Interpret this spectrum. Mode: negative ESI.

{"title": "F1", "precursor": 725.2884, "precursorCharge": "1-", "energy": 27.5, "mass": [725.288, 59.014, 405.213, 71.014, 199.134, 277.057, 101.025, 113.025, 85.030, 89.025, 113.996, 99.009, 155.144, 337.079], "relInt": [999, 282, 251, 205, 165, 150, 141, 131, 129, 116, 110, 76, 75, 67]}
Best ion formula, uncertain: C31H49O19-. Confidence 0.59.
Annotated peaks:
- 59.014 C2H3O2-
- 71.014 C3H3O2-
- 85.030 C4H5O2-
- 89.025 C3H5O3-
- 99.009 C4H3O3-
- 101.025 C4H5O3-
- 113.025 C5H5O3-
- 113.996 C4H2O4-•
- 155.144 C10H19O-
- 199.134 C11H19O3-
- 277.057 C10H13O9-
- 337.079 C12H17O11-
- 405.213 C19H33O9-
- 725.288 precursor

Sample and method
Source given for the study: Platycodon grandiflorus
Instrument: Q Exactive
Data set: Reference metabolome of Platycodon grandiflorus, several tissues, redundant spectra removed
